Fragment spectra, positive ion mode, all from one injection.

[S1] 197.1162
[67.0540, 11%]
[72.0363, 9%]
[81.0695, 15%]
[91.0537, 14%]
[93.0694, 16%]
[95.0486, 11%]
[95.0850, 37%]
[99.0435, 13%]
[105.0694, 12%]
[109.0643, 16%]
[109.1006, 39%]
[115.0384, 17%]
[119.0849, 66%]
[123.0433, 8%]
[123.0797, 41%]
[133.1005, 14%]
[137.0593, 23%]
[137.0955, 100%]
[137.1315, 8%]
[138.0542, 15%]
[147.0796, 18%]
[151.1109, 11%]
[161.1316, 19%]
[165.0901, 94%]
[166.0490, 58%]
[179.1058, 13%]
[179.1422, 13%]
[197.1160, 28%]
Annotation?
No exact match. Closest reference: Methyl jasmonate, CCC=CCC1C(=O)CCC1CC(=O)OC ([M+H]+ 225.1485), shifted by -28.0313 (-C2H4). So [M+H]+ of C11H16O3. The formula is firmer than the structure. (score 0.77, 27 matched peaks). RT 6.4 min.
Peak formulas, by exact mass: 197.1160: C11H17O3+ precursor; 179.1058: C11H15O2+ (loss of H2O); 165.0901: C10H13O2+ (loss of CH4O); 151.1109: C10H15O+ (loss of CH2O2); 147.0796: C10H11O+ (loss of CH6O2); 137.0955: C9H13O+ (loss of C2H4O2); 137.0593: C8H9O2+ (loss of C3H8O); 133.1005: C10H13+ (loss of CH2O2 + H2O); 123.0797: C8H11O+ (loss of C3H6O2); 123.0433: C7H7O2+ (loss of C4H10O); 119.0849: C9H11+ (loss of C2H6O3); 109.1006: C8H13+ (loss of C3H4O3); 109.0643: C7H9O+ (loss of C4H8O2); 105.0694: C8H9+ (loss of C3H8O3); 95.0850: C7H11+; 95.0486: C6H7O+; 93.0694: C7H9+; 91.0537: C7H7+; 81.0695: C6H9+; 67.0540: C5H7+

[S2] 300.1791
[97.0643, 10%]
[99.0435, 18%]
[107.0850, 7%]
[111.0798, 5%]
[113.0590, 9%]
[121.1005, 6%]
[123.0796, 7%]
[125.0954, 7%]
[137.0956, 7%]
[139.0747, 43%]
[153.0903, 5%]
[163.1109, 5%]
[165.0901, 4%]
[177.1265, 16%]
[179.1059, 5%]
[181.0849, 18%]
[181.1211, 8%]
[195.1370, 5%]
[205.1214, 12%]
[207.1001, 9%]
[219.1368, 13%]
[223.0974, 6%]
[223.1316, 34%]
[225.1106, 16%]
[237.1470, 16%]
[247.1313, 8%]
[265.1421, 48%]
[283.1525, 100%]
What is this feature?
Likely formula C15H22O5 ([M+NH4]+, ion C15H26NO5+). Confidence 0.96. RT 6.4 min.
Peak formulas, by exact mass: 283.1525: C15H23O5+ (loss of NH3); 265.1421: C15H21O4+ (loss of H2O + NH3); 247.1313: C15H19O3+ (loss of 2 H2O + NH3); 237.1470: C14H21O3+ (loss of CH5NO2); 225.1106: C12H17O4+ (loss of C3H9NO); 223.1316: C13H19O3+ (loss of C2H7NO2); 219.1368: C14H19O2+ (loss of CH7NO3); 207.1001: C12H15O3+ (loss of C3H11NO2); 205.1214: C13H17O2+ (loss of C2H9NO3); 195.1370: C12H19O2+; 181.1211: C11H17O2+; 181.0849: C10H13O3+; 179.1059: C11H15O2+; 177.1265: C12H17O+; 165.0901: C10H13O2+; 163.1109: C11H15O+; 153.0903: C9H13O2+; 139.0747: C8H11O2+; 137.0956: C9H13O+; 125.0954: C8H13O+; 123.0796: C8H11O+; 121.1005: C9H13+; 113.0590: C6H9O2+; 111.0798: C7H11O+; 107.0850: C8H11+; 99.0435: C5H7O2+; 97.0643: C6H9O+

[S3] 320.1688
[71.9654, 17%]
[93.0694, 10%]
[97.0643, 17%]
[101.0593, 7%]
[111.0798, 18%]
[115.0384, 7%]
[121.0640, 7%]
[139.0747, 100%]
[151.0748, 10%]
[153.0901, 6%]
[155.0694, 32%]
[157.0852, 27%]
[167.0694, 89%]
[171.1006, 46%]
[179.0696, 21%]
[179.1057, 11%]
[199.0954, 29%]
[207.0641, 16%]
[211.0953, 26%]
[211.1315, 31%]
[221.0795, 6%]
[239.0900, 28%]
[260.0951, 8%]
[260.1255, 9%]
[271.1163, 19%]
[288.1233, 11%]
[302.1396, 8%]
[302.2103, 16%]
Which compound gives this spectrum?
Likely formula C14H22O7 ([M+NH4]+, ion C14H26NO7+). Confidence 0.99. RT 6.4 min.
Peak formulas, by exact mass: 271.1163: C13H19O6+ (loss of CH7NO); 239.0900: C12H15O5+ (loss of C2H11NO2); 221.0795: C12H13O4+ (loss of C2H13NO3); 211.1315: C12H19O3+; 211.0953: C11H15O4+; 207.0641: C11H11O4+; 199.0954: C10H15O4+; 179.1057: C11H15O2+; 171.1006: C9H15O3+; 167.0694: C9H11O3+; 157.0852: C8H13O3+; 155.0694: C8H11O3+; 153.0901: C9H13O2+; 151.0748: C9H11O2+; 139.0747: C8H11O2+; 121.0640: C8H9O+; 115.0384: C5H7O3+; 111.0798: C7H11O+; 101.0593: C5H9O2+; 97.0643: C6H9O+; 93.0694: C7H9+

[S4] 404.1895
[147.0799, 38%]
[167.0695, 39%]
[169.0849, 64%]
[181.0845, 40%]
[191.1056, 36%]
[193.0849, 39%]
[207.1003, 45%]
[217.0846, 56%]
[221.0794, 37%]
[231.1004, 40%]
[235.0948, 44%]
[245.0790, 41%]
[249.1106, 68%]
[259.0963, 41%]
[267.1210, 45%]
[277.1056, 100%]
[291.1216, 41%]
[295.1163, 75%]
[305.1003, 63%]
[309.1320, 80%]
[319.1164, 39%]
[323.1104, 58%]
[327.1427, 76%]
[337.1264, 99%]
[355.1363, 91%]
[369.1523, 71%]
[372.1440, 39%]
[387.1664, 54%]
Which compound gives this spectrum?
Likely formula C18H26O9 ([M+NH4]+, ion C18H30NO9+). Confidence 0.97. RT 6.4 min.
Peak formulas, by exact mass: 369.1523: C18H25O8+ (loss of H2O + NH3); 355.1363: C17H23O8+ (loss of CH7NO); 337.1264: C17H21O7+ (loss of CH9NO2); 327.1427: C16H23O7+ (loss of C2H7NO2); 323.1104: C16H19O7+ (loss of C2H11NO2); 319.1164: C17H19O6+ (loss of CH11NO3); 309.1320: C16H21O6+ (loss of C2H9NO3); 305.1003: C16H17O6+ (loss of C2H13NO3); 295.1163: C15H19O6+; 291.1216: C16H19O5+; 277.1056: C15H17O5+; 267.1210: C14H19O5+; 221.0794: C12H13O4+; 217.0846: C13H13O3+; 207.1003: C12H15O3+; 193.0849: C11H13O3+; 191.1056: C12H15O2+; 181.0845: C10H13O3+; 169.0849: C9H13O3+; 167.0695: C9H11O3+; 147.0799: C10H11O+

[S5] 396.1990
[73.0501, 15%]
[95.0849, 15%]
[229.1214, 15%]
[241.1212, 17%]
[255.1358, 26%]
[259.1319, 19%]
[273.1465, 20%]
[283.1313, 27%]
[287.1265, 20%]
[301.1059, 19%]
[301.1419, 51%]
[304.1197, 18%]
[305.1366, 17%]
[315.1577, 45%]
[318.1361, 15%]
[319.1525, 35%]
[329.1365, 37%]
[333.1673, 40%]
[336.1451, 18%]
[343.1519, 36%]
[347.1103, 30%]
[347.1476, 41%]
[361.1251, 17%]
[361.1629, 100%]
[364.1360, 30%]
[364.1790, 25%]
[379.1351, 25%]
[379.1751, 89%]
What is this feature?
Likely formula C20H26O7 ([M+NH4]+, ion C20H30NO7+). Confidence 0.94. RT 6.4 min.
Peak formulas, by exact mass: 361.1629: C20H25O6+ (loss of H2O + NH3); 347.1476: C19H23O6+ (loss of CH7NO); 343.1519: C20H23O5+ (loss of 2 H2O + NH3); 333.1673: C19H25O5+ (loss of CH5NO2); 329.1365: C19H21O5+ (loss of CH9NO2); 319.1525: C18H23O5+ (loss of C2H7NO2); 315.1577: C19H23O4+ (loss of CH7NO3); 305.1366: C17H21O5+ (loss of C3H9NO2); 301.1419: C18H21O4+ (loss of C2H9NO3); 301.1059: C17H17O5+ (loss of C3H13NO2); 287.1265: C17H19O4+; 283.1313: C18H19O3+; 273.1465: C17H21O3+; 259.1319: C16H19O3+; 255.1358: C17H19O2+; 229.1214: C15H17O2+; 95.0849: C7H11+

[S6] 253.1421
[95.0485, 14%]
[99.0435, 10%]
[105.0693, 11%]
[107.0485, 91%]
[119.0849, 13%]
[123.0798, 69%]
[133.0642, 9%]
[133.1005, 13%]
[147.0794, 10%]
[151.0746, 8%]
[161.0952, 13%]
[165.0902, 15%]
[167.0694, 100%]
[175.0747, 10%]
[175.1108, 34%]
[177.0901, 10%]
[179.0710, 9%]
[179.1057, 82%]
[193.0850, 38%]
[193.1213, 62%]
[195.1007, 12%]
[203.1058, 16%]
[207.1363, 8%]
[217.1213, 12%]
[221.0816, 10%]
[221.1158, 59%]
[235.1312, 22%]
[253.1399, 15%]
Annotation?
Ion formula C14H21O4+; adduct and structure open. Confidence 1.00. RT 6.4 min.
Peak formulas, by exact mass: 253.1399: C14H21O4+ precursor; 235.1312: C14H19O3+ (loss of H2O); 221.1158: C13H17O3+ (loss of CH4O); 217.1213: C14H17O2+ (loss of 2 H2O); 207.1363: C13H19O2+ (loss of CH2O2); 203.1058: C13H15O2+ (loss of CH6O2); 195.1007: C11H15O3+ (loss of C3H6O); 193.1213: C12H17O2+ (loss of C2H4O2); 193.0850: C11H13O3+ (loss of C3H8O); 179.1057: C11H15O2+ (loss of C3H6O2); 177.0901: C11H13O2+ (loss of C3H8O2); 175.1108: C12H15O+ (loss of C2H6O3); 175.0747: C11H11O2+ (loss of C3H10O2); 167.0694: C9H11O3+ (loss of C5H10O); 165.0902: C10H13O2+ (loss of C4H8O2); 161.0952: C11H13O+ (loss of C3H8O3); 151.0746: C9H11O2+; 147.0794: C10H11O+; 133.1005: C10H13+; 133.0642: C9H9O+; 123.0798: C8H11O+; 119.0849: C9H11+; 107.0485: C7H7O+; 105.0693: C8H9+; 99.0435: C5H7O2+; 95.0485: C6H7O+

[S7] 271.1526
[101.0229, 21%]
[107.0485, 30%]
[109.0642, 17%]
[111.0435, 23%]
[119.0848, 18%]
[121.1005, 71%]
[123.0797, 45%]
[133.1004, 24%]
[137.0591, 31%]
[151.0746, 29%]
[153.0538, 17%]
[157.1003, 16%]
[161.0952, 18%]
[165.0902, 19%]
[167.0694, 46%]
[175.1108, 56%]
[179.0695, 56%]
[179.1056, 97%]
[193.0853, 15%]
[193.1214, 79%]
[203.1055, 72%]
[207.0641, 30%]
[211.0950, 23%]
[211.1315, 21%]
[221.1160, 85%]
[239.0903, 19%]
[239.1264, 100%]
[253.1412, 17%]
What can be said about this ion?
Ion formula C14H23O5+; adduct and structure open. Confidence 1.00. RT 6.4 min.
Peak formulas, by exact mass: 253.1412: C14H21O4+ (loss of H2O); 239.1264: C13H19O4+ (loss of CH4O); 221.1160: C13H17O3+ (loss of CH6O2); 211.1315: C12H19O3+ (loss of C2H4O2); 211.0950: C11H15O4+ (loss of C3H8O); 203.1055: C13H15O2+ (loss of CH8O3); 193.1214: C12H17O2+ (loss of C2H6O3); 193.0853: C11H13O3+ (loss of C3H10O2); 179.1056: C11H15O2+ (loss of C3H8O3); 175.1108: C12H15O+ (loss of C2H8O4); 167.0694: C9H11O3+; 165.0902: C10H13O2+; 161.0952: C11H13O+; 157.1003: C12H13+; 153.0538: C8H9O3+; 151.0746: C9H11O2+; 137.0591: C8H9O2+; 133.1004: C10H13+; 123.0797: C8H11O+; 121.1005: C9H13+; 119.0848: C9H11+; 111.0435: C6H7O2+; 109.0642: C7H9O+; 107.0485: C7H7O+; 101.0229: C4H5O3+

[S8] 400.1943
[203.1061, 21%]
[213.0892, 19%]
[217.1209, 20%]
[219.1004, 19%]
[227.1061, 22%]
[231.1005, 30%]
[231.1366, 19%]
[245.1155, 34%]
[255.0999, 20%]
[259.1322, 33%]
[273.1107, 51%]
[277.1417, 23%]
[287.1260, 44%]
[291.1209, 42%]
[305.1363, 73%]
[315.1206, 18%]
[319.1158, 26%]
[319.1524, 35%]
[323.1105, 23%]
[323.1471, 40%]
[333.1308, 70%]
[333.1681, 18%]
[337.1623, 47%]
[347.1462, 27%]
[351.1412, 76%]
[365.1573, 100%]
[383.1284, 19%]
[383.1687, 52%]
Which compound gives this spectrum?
Likely formula C19H26O8 ([M+NH4]+, ion C19H30NO8+). Confidence 0.96. RT 6.4 min.
Peak formulas, by exact mass: 383.1687: C19H27O8+ (loss of NH3); 365.1573: C19H25O7+ (loss of H2O + NH3); 351.1412: C18H23O7+ (loss of CH7NO); 347.1462: C19H23O6+ (loss of 2 H2O + NH3); 337.1623: C18H25O6+ (loss of CH5NO2); 333.1308: C18H21O6+ (loss of CH9NO2); 323.1471: C17H23O6+ (loss of C2H7NO2); 323.1105: C16H19O7+ (loss of C3H11NO); 319.1524: C18H23O5+ (loss of CH7NO3); 319.1158: C17H19O6+ (loss of C2H11NO2); 315.1206: C18H19O5+ (loss of CH11NO3); 305.1363: C17H21O5+ (loss of C2H9NO3); 291.1209: C16H19O5+; 287.1260: C17H19O4+; 277.1417: C16H21O4+; 273.1107: C16H17O4+; 259.1322: C16H19O3+; 255.0999: C16H15O3+; 231.1366: C15H19O2+; 219.1004: C13H15O3+; 217.1209: C14H17O2+; 213.0892: C14H13O2+; 203.1061: C13H15O2+

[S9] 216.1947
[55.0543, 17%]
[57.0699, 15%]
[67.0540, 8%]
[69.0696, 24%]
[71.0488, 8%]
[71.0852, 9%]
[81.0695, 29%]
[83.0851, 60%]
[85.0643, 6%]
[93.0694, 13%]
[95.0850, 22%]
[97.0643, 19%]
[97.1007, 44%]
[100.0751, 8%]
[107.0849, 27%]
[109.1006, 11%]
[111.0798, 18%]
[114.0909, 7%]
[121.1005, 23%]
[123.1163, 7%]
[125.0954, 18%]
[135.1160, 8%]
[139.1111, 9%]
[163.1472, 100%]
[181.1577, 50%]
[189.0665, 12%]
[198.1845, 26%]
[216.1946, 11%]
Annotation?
Ion formula C12H26NO2+; adduct and structure open. Likely class: Fatty Acyls. Confidence 1.00. RT 6.4 min.
Peak formulas, by exact mass: 216.1946: C12H26NO2+ precursor; 198.1845: C12H24NO+ (loss of H2O); 181.1577: C12H21O+ (loss of H2O + NH3); 163.1472: C12H19+ (loss of 2 H2O + NH3); 139.1111: C9H15O+ (loss of C3H11NO); 135.1160: C10H15+ (loss of C2H11NO2); 123.1163: C9H15+ (loss of C3H11NO2); 121.1005: C9H13+ (loss of C3H13NO2); 114.0909: C6H12NO+; 111.0798: C7H11O+; 109.1006: C8H13+; 107.0849: C8H11+; 100.0751: C5H10NO+; 97.1007: C7H13+; 97.0643: C6H9O+; 95.0850: C7H11+; 93.0694: C7H9+; 85.0643: C5H9O+; 83.0851: C6H11+; 81.0695: C6H9+; 71.0852: C5H11+; 71.0488: C4H7O+; 69.0696: C5H9+; 67.0540: C5H7+; 57.0699: C4H9+; 55.0543: C4H7+

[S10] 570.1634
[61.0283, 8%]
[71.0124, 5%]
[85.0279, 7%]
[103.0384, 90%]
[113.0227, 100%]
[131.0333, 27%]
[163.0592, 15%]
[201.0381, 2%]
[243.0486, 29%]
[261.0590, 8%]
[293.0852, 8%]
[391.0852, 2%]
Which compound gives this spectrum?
Ion formula C21H32NO17+; adduct and structure open. Likely class: Carboxylic acids and derivatives. Confidence 0.92. RT 6.4 min.
Peak formulas, by exact mass: 293.0852: C11H17O9+; 261.0590: C10H13O8+; 243.0486: C10H11O7+; 163.0592: C6H11O5+; 131.0333: C5H7O4+; 113.0227: C5H5O3+; 103.0384: C4H7O3+; 85.0279: C4H5O2+; 71.0124: C3H3O2+; 61.0283: C2H5O2+

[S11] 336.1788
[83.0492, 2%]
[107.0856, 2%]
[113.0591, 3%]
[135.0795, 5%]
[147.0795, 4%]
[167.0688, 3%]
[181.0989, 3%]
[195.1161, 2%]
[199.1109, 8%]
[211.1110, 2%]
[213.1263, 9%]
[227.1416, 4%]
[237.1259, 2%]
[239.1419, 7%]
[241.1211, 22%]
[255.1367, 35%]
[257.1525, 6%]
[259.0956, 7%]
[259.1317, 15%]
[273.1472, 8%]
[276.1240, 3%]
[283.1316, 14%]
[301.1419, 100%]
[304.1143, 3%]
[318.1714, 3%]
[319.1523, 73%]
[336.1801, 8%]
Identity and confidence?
Likely formula C18H22O5 ([M+NH4]+, ion C18H26NO5+). Confidence 0.99. RT 6.4 min.
Peak formulas, by exact mass: 336.1801: C18H26NO5+ precursor; 319.1523: C18H23O5+ (loss of NH3); 301.1419: C18H21O4+ (loss of H2O + NH3); 283.1316: C18H19O3+ (loss of 2 H2O + NH3); 273.1472: C17H21O3+ (loss of CH5NO2); 259.1317: C16H19O3+ (loss of C2H7NO2); 259.0956: C15H15O4+ (loss of C3H11NO); 257.1525: C17H21O2+ (loss of CH5NO3); 255.1367: C17H19O2+ (loss of CH7NO3); 241.1211: C16H17O2+ (loss of C2H9NO3); 239.1419: C17H19O+ (loss of CH7NO4); 227.1416: C16H19O+; 213.1263: C15H17O+; 199.1109: C14H15O+; 135.0795: C9H11O+

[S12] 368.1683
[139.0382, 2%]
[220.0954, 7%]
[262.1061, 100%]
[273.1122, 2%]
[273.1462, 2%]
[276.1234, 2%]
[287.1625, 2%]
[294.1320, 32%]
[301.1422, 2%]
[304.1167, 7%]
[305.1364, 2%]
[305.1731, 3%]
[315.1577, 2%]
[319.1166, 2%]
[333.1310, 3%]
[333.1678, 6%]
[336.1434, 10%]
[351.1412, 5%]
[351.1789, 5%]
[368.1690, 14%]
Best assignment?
Ion formula C18H26NO7+; adduct and structure open. Confidence 1.00. RT 6.5 min.
Peak formulas, by exact mass: 368.1690: C18H26NO7+ precursor; 351.1412: C18H23O7+ (loss of NH3); 304.1167: C16H18NO5+ (loss of C2H8O2); 294.1320: C15H20NO5+ (loss of C3H6O2); 262.1061: C14H16NO4+; 220.0954: C12H14NO3+

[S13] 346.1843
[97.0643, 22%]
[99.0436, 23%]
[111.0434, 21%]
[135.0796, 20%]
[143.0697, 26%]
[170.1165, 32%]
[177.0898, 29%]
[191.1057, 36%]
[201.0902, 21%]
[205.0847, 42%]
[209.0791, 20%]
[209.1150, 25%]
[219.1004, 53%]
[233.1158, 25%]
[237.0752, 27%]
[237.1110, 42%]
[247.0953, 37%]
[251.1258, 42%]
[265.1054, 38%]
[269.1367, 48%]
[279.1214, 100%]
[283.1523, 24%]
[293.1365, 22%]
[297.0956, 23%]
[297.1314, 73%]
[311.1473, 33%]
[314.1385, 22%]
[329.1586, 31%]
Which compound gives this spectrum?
Ion formula C16H28NO7+; adduct and structure open. Confidence 1.00. RT 6.5 min.
Peak formulas, by exact mass: 329.1586: C16H25O7+ (loss of NH3); 311.1473: C16H23O6+ (loss of H2O + NH3); 297.1314: C15H21O6+ (loss of CH7NO); 293.1365: C16H21O5+ (loss of 2 H2O + NH3); 283.1523: C15H23O5+ (loss of CH5NO2); 279.1214: C15H19O5+ (loss of CH9NO2); 269.1367: C14H21O5+ (loss of C2H7NO2); 265.1054: C14H17O5+ (loss of C2H11NO2); 251.1258: C14H19O4+ (loss of C2H9NO3); 247.0953: C14H15O4+ (loss of C2H13NO3); 237.1110: C13H17O4+; 233.1158: C14H17O3+; 219.1004: C13H15O3+; 201.0902: C13H13O2+; 177.0898: C11H13O2+; 170.1165: C9H16NO2+; 143.0697: C7H11O3+; 135.0796: C9H11O+; 111.0434: C6H7O2+; 99.0436: C5H7O2+; 97.0643: C6H9O+

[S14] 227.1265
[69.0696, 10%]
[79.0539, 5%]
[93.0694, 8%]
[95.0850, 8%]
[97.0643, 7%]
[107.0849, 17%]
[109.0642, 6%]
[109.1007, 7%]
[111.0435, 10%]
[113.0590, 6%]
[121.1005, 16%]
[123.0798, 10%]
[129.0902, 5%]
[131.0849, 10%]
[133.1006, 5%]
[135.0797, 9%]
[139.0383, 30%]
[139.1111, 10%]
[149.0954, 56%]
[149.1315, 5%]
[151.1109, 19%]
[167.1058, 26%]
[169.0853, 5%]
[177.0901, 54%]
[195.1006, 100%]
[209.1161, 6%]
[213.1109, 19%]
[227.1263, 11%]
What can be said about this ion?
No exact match. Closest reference: Methyl jasmonate, CCC=CCC1C(=O)CCC1CC(=O)OC ([M+H]+ 225.1485), shifted by +1.9793 (+O -CH2). Ion C12H19O4+, neutral C12H18O4. Treat the relationship as a lead only. RT 6.5 min.
Peak formulas, by exact mass: 227.1263: C12H19O4+ precursor; 209.1161: C12H17O3+ (loss of H2O); 195.1006: C11H15O3+ (loss of CH4O); 177.0901: C11H13O2+ (loss of CH6O2); 169.0853: C9H13O3+ (loss of C3H6O); 167.1058: C10H15O2+ (loss of C2H4O2); 151.1109: C10H15O+ (loss of C2H4O3); 149.1315: C11H17+ (loss of CH2O4); 149.0954: C10H13O+ (loss of C2H6O3); 139.0383: C7H7O3+ (loss of C5H12O); 135.0797: C9H11O+ (loss of C3H8O3); 133.1006: C10H13+ (loss of C2H6O4); 131.0849: C10H11+ (loss of C2H8O4); 123.0798: C8H11O+; 121.1005: C9H13+; 113.0590: C6H9O2+; 111.0435: C6H7O2+; 109.1007: C8H13+; 109.0642: C7H9O+; 107.0849: C8H11+; 97.0643: C6H9O+; 95.0850: C7H11+; 93.0694: C7H9+; 79.0539: C6H7+; 69.0696: C5H9+

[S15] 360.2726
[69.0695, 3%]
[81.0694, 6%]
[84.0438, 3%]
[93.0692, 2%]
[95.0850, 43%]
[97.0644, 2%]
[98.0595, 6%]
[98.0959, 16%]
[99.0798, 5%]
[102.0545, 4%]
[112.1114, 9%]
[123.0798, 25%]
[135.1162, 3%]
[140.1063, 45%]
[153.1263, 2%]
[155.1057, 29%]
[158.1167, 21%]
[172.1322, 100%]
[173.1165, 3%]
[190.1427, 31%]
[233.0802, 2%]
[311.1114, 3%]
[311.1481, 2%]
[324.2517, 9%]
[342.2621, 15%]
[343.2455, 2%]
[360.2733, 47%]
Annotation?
Ion formula C19H38NO5+; adduct and structure open. Confidence 1.00. RT 6.5 min.
Peak formulas, by exact mass: 360.2733: C19H38NO5+ precursor; 342.2621: C19H36NO4+ (loss of H2O); 324.2517: C19H34NO3+ (loss of 2 H2O); 190.1427: C9H20NO3+; 172.1322: C9H18NO2+; 158.1167: C8H16NO2+; 155.1057: C9H15O2+; 140.1063: C8H14NO+; 123.0798: C8H11O+; 112.1114: C7H14N+; 99.0798: C6H11O+; 98.0959: C6H12N+; 98.0595: C5H8NO+; 95.0850: C7H11+; 81.0694: C6H9+

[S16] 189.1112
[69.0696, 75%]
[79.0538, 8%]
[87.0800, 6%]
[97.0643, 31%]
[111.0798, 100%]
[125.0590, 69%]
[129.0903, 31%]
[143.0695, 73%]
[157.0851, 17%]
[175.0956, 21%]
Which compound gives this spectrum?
Likely formula C9H16O4 ([M+H]+, ion C9H17O4+). Confidence 0.98. RT 6.5 min.
Peak formulas, by exact mass: 175.0956: C8H15O4+ (loss of CH2); 157.0851: C8H13O3+ (loss of CH4O); 143.0695: C7H11O3+ (loss of C2H6O); 129.0903: C7H13O2+ (loss of C2H4O2); 125.0590: C7H9O2+ (loss of C2H8O2); 111.0798: C7H11O+ (loss of C2H6O3); 97.0643: C6H9O+ (loss of C3H8O3); 87.0800: C5H11O+; 79.0538: C6H7+; 69.0696: C5H9+

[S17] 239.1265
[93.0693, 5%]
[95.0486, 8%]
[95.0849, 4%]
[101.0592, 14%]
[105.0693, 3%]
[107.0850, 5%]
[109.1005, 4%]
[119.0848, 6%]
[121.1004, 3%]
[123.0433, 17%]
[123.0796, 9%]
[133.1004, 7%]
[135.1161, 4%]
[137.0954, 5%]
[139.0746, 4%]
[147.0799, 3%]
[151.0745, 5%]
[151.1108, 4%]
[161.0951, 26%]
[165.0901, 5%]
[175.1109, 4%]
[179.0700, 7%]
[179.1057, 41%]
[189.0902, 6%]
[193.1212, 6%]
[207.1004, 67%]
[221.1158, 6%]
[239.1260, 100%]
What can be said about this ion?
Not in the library, but it fragments like Methyl jasmonate (CCC=CCC1C(=O)CCC1CC(=O)OC) offset by +13.9793 = +O -H2. So [M+H]+ of C13H18O4. The scaffold is a hypothesis. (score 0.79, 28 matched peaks). RT 6.5 min.
Peak formulas, by exact mass: 239.1260: C13H19O4+ precursor; 221.1158: C13H17O3+ (loss of H2O); 207.1004: C12H15O3+ (loss of CH4O); 193.1212: C12H17O2+ (loss of CH2O2); 189.0902: C12H13O2+ (loss of CH6O2); 179.1057: C11H15O2+ (loss of C2H4O2); 179.0700: C10H11O3+ (loss of C3H8O); 175.1109: C12H15O+ (loss of CH2O2 + H2O); 165.0901: C10H13O2+ (loss of C3H6O2); 161.0951: C11H13O+ (loss of C2H6O3); 151.1108: C10H15O+ (loss of C3H4O3); 151.0745: C9H11O2+ (loss of C4H8O2); 147.0799: C10H11O+ (loss of C3H8O3); 137.0954: C9H13O+; 133.1004: C10H13+; 123.0796: C8H11O+; 123.0433: C7H7O2+; 121.1004: C9H13+; 119.0848: C9H11+; 109.1005: C8H13+; 107.0850: C8H11+; 105.0693: C8H9+; 95.0849: C7H11+; 95.0486: C6H7O+; 93.0693: C7H9+

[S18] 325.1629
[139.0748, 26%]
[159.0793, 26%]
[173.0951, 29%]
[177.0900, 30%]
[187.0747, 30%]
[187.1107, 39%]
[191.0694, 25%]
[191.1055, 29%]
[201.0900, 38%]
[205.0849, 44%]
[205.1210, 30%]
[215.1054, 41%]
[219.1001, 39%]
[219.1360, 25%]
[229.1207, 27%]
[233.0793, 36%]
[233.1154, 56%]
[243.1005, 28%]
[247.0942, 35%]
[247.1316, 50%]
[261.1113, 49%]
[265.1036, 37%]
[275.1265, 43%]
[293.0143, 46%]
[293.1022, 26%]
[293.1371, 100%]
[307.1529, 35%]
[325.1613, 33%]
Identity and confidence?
Ion formula C17H25O6+; adduct and structure open. Confidence 1.00. RT 6.5 min.
Peak formulas, by exact mass: 325.1613: C17H25O6+ precursor; 307.1529: C17H23O5+ (loss of H2O); 293.1371: C16H21O5+ (loss of CH4O); 275.1265: C16H19O4+ (loss of CH6O2); 261.1113: C15H17O4+ (loss of C2H8O2); 247.1316: C15H19O3+ (loss of C2H6O3); 247.0942: C14H15O4+ (loss of C3H10O2); 243.1005: C15H15O3+ (loss of C2H10O3); 233.1154: C14H17O3+ (loss of C3H8O3); 229.1207: C15H17O2+ (loss of C2H8O4); 219.1360: C14H19O2+; 219.1001: C13H15O3+; 215.1054: C14H15O2+; 205.1210: C13H17O2+; 205.0849: C12H13O3+; 191.1055: C12H15O2+; 191.0694: C11H11O3+; 187.1107: C13H15O+; 177.0900: C11H13O2+; 173.0951: C12H13O+; 159.0793: C11H11O+; 139.0748: C8H11O2+

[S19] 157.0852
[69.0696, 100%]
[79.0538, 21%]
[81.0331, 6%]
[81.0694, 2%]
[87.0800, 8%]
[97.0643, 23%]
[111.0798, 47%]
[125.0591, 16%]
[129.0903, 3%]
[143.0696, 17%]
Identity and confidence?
Ion formula C8H13O3+; adduct and structure open. May be an in-source fragment. Confidence 1.00. RT 6.5 min.
Peak formulas, by exact mass: 143.0696: C7H11O3+ (loss of CH2); 125.0591: C7H9O2+ (loss of CH4O); 111.0798: C7H11O+ (loss of CH2O2); 97.0643: C6H9O+ (loss of C2H4O2); 87.0800: C5H11O+ (loss of C3H2O2); 81.0331: C5H5O+ (loss of C3H8O2); 79.0538: C6H7+ (loss of C2H6O3); 69.0696: C5H9+ (loss of C3H4O3)

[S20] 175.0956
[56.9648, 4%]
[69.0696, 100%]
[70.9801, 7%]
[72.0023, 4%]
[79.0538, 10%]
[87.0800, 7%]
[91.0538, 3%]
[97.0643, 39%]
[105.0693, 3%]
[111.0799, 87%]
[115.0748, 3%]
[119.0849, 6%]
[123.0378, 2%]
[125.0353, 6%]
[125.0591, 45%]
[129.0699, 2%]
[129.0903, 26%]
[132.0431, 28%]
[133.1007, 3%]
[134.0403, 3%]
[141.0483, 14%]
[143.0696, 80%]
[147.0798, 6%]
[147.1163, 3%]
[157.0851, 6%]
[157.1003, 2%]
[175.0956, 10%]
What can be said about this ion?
Ion formula C8H15O4+; adduct and structure open. May be an in-source fragment. Confidence 1.00. RT 6.5 min.
Peak formulas, by exact mass: 175.0956: C8H15O4+ precursor; 157.0851: C8H13O3+ (loss of H2O); 143.0696: C7H11O3+ (loss of CH4O); 129.0903: C7H13O2+ (loss of CH2O2); 125.0591: C7H9O2+ (loss of CH6O2); 111.0799: C7H11O+ (loss of CH2O2 + H2O); 97.0643: C6H9O+ (loss of C2H6O3); 87.0800: C5H11O+ (loss of C3H4O3); 79.0538: C6H7+ (loss of C2H8O4); 69.0696: C5H9+

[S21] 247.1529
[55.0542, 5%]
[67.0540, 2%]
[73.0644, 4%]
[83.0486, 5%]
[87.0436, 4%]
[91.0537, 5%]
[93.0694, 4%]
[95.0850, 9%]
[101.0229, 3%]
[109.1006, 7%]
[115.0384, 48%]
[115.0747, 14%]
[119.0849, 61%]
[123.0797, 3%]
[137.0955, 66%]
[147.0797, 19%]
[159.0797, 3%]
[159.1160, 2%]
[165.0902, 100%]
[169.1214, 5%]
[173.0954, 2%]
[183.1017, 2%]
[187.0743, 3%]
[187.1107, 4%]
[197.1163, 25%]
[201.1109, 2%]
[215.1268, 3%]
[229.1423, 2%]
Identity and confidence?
Likely formula C12H22O5 ([M+H]+, ion C12H23O5+). Confidence 0.99. RT 6.5 min.
Peak formulas, by exact mass: 197.1163: C11H17O3+ (loss of CH6O2); 169.1214: C10H17O2+ (loss of C2H6O3); 165.0902: C10H13O2+ (loss of C2H10O3); 147.0797: C10H11O+; 137.0955: C9H13O+; 119.0849: C9H11+; 115.0747: C6H11O2+; 115.0384: C5H7O3+; 109.1006: C8H13+; 95.0850: C7H11+; 91.0537: C7H7+; 87.0436: C4H7O2+; 83.0486: C5H7O+; 55.0542: C4H7+

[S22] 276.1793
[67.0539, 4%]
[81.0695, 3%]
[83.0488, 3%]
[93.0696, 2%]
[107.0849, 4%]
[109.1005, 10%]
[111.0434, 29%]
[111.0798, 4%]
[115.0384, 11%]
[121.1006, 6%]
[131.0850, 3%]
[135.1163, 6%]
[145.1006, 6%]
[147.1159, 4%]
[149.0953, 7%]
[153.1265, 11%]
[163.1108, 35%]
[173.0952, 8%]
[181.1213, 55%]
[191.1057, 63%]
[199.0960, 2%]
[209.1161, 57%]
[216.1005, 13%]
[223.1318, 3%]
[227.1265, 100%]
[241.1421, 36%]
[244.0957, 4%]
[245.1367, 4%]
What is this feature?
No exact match. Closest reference: 4-Oxododecanedioic acid, O=C(O)CCCCCCCC(=O)CCC(=O)O ([M+NH4]+ 262.1649), shifted by +14.0157 (+CH2). Ion C13H26NO5+, neutral C13H22O5. The link is tentative. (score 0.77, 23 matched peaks). RT 6.6 min.
Peak formulas, by exact mass: 241.1421: C13H21O4+ (loss of H2O + NH3); 227.1265: C12H19O4+ (loss of CH7NO); 223.1318: C13H19O3+ (loss of 2 H2O + NH3); 209.1161: C12H17O3+ (loss of CH9NO2); 191.1057: C12H15O2+ (loss of CH11NO3); 181.1213: C11H17O2+ (loss of C2H9NO3); 173.0952: C12H13O+; 163.1108: C11H15O+; 153.1265: C10H17O+; 149.0953: C10H13O+; 147.1159: C11H15+; 145.1006: C11H13+; 135.1163: C10H15+; 131.0850: C10H11+; 121.1006: C9H13+; 111.0798: C7H11O+; 111.0434: C6H7O2+; 109.1005: C8H13+; 107.0849: C8H11+; 93.0696: C7H9+; 83.0488: C5H7O+

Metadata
Source given for the study: environmental samples
Extract: PPL solid-phase extraction
Method: laboratory 30
Material: algae extract 5% in marine DOM
Data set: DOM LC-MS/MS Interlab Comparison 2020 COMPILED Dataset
